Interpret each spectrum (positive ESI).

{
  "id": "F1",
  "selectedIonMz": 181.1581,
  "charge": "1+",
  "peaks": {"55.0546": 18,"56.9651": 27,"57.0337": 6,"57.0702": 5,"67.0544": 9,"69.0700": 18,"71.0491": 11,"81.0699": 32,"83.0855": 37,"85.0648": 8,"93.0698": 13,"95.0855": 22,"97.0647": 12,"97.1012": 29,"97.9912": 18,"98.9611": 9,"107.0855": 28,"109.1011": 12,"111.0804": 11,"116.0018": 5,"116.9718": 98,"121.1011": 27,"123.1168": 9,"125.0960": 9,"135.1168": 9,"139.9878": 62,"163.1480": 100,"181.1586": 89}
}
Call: Ion formula C12H21O+; adduct and structure open. (p = 1.00). It comes off at 357 s.
Peak assignments: 55.0546 = C4H7+; 57.0337 = C3H5O+; 57.0702 = C4H9+; 67.0544 = C5H7+; 69.0700 = C5H9+; 71.0491 = C4H7O+; 81.0699 = C6H9+; 83.0855 = C6H11+ (loss of C6H10O); 85.0648 = C5H9O+ (loss of C7H12); 93.0698 = C7H9+ (loss of C5H12O); 95.0855 = C7H11+ (loss of C5H10O); 97.0647 = C6H9O+ (loss of C6H12); 97.1012 = C7H13+ (loss of C5H8O); 107.0855 = C8H11+ (loss of C4H10O); 109.1011 = C8H13+ (loss of C4H8O); 111.0804 = C7H11O+ (loss of C5H10); 121.1011 = C9H13+ (loss of C3H8O); 123.1168 = C9H15+ (loss of C3H6O); 125.0960 = C8H13O+ (loss of C4H8); 135.1168 = C10H15+ (loss of C2H6O); 163.1480 = C12H19+ (loss of H2O); 181.1586 = precursor

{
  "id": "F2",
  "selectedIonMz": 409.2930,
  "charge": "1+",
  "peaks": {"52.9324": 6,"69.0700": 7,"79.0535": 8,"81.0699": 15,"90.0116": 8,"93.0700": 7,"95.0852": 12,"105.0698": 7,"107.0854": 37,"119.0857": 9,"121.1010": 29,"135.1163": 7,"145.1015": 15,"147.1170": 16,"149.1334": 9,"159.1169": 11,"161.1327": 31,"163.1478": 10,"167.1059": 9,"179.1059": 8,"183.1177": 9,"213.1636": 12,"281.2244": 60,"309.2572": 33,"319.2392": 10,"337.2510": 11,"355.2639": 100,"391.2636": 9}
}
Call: Likely formula C24H40O5 ([M+H]+, ion C24H41O5+). Class: Steroids and steroid derivatives. (p = 0.96). It comes off at 346 s.
Possible structures for C24H40O5 [M+H]+ (probability): 0.07 3alpha,11beta,12beta-Trihydroxy-5beta-cholan-24-oic Acid, CC(CCC(=O)O)C1CCC2C3CCC4CC(O)CCC4(C)C3C(O)C(O)C12C; 0.05 CC(CCC(=O)O)C1CCC2C3CCC4CC(O)CCC4(C)C3(O)C(O)CC12C; 0.05 CC(CCC(=O)O)C1CC(O)C2C3CCC4CC(O)CCC4(C)C3C(O)CC12C; 0.05 CC(C(=O)O)C(C)C1CCC2C3C(O)CC4CC(O)CCC4(C)C3CC(O)C12C; 0.04 3beta,5alpha,6beta-Trihydroxycholan-24-oic Acid, CC(CCC(=O)O)C1CCC2C3CC(O)C4(O)CC(O)CCC4(C)C3CCC12C; 0.74 something else
Peak assignments: 69.0700 = C5H9+; 79.0535 = C6H7+; 81.0699 = C6H9+; 93.0700 = C7H9+; 95.0852 = C7H11+; 105.0698 = C8H9+; 107.0854 = C8H11+; 119.0857 = C9H11+; 121.1010 = C9H13+; 135.1163 = C10H15+; 145.1015 = C11H13+; 147.1170 = C11H15+; 159.1169 = C12H15+; 161.1327 = C12H17+; 163.1478 = C12H19+; 167.1059 = C10H15O2+; 179.1059 = C11H15O2+; 183.1177 = C14H15+; 213.1636 = C16H21+; 309.2572 = C23H33+; 355.2639 = C24H35O2+ (loss of 3 H2O)

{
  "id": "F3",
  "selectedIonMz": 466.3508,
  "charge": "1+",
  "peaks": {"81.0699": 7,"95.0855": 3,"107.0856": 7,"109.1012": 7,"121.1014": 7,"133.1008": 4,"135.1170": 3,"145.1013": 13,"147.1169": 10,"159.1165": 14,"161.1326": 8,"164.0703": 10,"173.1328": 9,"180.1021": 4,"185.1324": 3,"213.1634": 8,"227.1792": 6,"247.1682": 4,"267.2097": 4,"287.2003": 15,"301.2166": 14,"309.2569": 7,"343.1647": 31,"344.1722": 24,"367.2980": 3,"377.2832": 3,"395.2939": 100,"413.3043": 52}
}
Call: Likely formula C27H44O5 ([M+NH4]+, ion C27H48NO5+). Class: Steroids and steroid derivatives. (p = 0.90). It comes off at 346 s.
Possible structures for C27H44O5 [M+NH4]+ (probability): 0.30 CC(=CCCC(C)C1CCC2C3C(O)CC4CC(O)CCC4(C)C3CC(O)C12C)C(=O)O; 0.10 C=CCC1C(O)C2C(CC(O)C3(C)C(C(C)CCC(=O)O)CCC23)C2(C)CCC(O)CC12; 0.08 C=CCC(CC(C)C1CCC2C3C(O)CC4CC(O)CCC4(C)C3CC(O)C12C)C(=O)O; 0.05 C=CCC1(O)CC2CC(O)CCC2(C)C2CC(O)C3(C)C(C(C)CCC(=O)O)CCC3C21; 0.04 C=CCOC(=O)CCC(C)C1CCC2C3C(O)CC4CC(O)CCC4(C)C3CC(O)C12C; 0.43 something else
Peak assignments: 81.0699 = C6H9+; 107.0856 = C8H11+; 109.1012 = C8H13+; 121.1014 = C9H13+; 145.1013 = C11H13+; 147.1169 = C11H15+; 159.1165 = C12H15+; 161.1326 = C12H17+; 164.0703 = C9H10NO2+; 173.1328 = C13H17+; 180.1021 = C10H14NO2+; 213.1634 = C16H21+; 227.1792 = C17H23+; 395.2939 = C27H39O2+ (loss of H9NO3); 413.3043 = C27H41O3+ (loss of 2 H2O + NH3)

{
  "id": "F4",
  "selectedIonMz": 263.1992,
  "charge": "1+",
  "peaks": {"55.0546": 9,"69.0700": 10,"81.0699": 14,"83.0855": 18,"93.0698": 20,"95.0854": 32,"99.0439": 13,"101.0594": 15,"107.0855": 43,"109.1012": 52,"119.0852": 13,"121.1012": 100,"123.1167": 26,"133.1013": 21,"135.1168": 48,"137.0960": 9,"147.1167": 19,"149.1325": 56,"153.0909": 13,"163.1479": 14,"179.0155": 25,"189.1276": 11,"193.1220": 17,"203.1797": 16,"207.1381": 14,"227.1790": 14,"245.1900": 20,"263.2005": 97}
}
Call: Ion formula C17H27O2+; adduct and structure open. (p = 1.00). It comes off at 352 s.
Peak assignments: 55.0546 = C4H7+; 69.0700 = C5H9+; 81.0699 = C6H9+; 83.0855 = C6H11+; 93.0698 = C7H9+; 95.0854 = C7H11+; 99.0439 = C5H7O2+; 101.0594 = C5H9O2+; 107.0855 = C8H11+; 109.1012 = C8H13+; 119.0852 = C9H11+; 121.1012 = C9H13+; 123.1167 = C9H15+; 133.1013 = C10H13+; 135.1168 = C10H15+; 137.0960 = C9H13O+; 147.1167 = C11H15+; 149.1325 = C11H17+; 153.0909 = C9H13O2+; 163.1479 = C12H19+; 189.1276 = C13H17O+ (loss of C4H10O); 193.1220 = C12H17O2+ (loss of C5H10); 203.1797 = C15H23+ (loss of C2H4O2); 207.1381 = C13H19O2+ (loss of C4H8); 227.1790 = C17H23+ (loss of 2 H2O); 245.1900 = C17H25O+ (loss of H2O); 263.2005 = precursor

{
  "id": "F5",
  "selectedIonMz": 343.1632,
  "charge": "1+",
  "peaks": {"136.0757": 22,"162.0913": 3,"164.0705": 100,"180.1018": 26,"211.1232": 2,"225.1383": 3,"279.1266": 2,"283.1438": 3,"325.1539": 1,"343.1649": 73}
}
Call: Precursor ion composition C19H23N2O4+; no structure assigned. It comes off at 351 s.
Peak assignments: 136.0757 = C8H10NO+; 164.0705 = C9H10NO2+; 180.1018 = C10H14NO2+; 343.1649 = precursor

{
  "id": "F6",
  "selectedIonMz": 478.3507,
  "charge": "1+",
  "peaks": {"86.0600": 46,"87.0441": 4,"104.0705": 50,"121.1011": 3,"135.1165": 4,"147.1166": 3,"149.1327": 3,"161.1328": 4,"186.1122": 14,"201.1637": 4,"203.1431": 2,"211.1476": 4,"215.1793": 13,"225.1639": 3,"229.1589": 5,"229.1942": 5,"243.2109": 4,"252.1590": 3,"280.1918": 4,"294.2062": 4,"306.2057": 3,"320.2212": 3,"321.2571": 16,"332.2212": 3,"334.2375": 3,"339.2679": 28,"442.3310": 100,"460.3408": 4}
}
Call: Likely formula C28H47NO5 ([M+H]+, ion C28H48NO5+). Class: Steroids and steroid derivatives. (p = 0.94). It comes off at 355 s.
Possible structures for C28H47NO5 [M+H]+ (probability): 0.12 CC(CCC(=O)NCCCC(=O)O)C1CCC2C3CCC4CC(O)CCC4(C)C3CC(O)C12C (in silico); 0.88 something else
Peak assignments: 86.0600 = C4H8NO+; 87.0441 = C4H7O2+; 104.0705 = C4H10NO2+; 135.1165 = C10H15+; 186.1122 = C9H16NO3+; 201.1637 = C15H21+; 215.1793 = C16H23+; 229.1589 = C16H21O+; 229.1942 = C17H25+; 442.3310 = C28H44NO3+ (loss of 2 H2O); 460.3408 = C28H46NO4+ (loss of H2O)

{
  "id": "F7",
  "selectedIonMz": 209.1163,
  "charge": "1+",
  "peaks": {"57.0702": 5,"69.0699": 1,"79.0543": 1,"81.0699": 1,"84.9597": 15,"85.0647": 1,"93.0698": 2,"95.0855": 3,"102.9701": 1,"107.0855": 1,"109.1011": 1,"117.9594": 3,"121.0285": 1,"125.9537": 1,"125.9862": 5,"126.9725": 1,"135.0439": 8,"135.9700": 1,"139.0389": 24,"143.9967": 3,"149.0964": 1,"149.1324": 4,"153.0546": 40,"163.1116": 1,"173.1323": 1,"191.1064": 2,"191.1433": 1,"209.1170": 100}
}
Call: Ion formula C12H17O3+; adduct and structure open. (p = 1.00). It comes off at 351 s.
Possible structures for C12H16O3 [M+H]+ (probability): 0.21 1-(2,4-dihydroxyphenyl)-3-methylpentan-1-one, CCC(C)CC(=O)c1ccc(O)cc1O; 0.03 1-(2,4-dihydroxyphenyl)-3,3-dimethylbutan-1-one, CC(C)(C)CC(=O)c1ccc(O)cc1O; 0.76 something else
Peak assignments: 57.0702 = C4H9+; 93.0698 = C7H9+; 95.0855 = C7H11+; 135.0439 = C8H7O2+ (loss of C4H10O); 139.0389 = C7H7O3+ (loss of C5H10); 153.0546 = C8H9O3+ (loss of C4H8); 191.1064 = C12H15O2+ (loss of H2O); 209.1170 = precursor

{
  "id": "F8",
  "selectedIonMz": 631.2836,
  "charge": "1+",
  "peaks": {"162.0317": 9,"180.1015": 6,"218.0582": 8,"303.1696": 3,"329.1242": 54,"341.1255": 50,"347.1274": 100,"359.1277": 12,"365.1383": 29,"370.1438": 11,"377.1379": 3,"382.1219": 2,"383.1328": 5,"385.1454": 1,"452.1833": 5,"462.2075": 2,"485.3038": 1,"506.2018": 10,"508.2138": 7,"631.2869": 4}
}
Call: No confident match or formula. It comes off at 349 s.

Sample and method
Sample origin: Panthera pardus
Acquired on: Q Exactive
Study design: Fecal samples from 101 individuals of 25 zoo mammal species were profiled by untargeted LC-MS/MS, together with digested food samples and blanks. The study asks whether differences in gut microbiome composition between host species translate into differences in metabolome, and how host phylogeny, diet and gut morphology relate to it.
Extract: 50% methanol
Material: feces
Method: LC-MS/MS, Q Exactive, DDA
Study: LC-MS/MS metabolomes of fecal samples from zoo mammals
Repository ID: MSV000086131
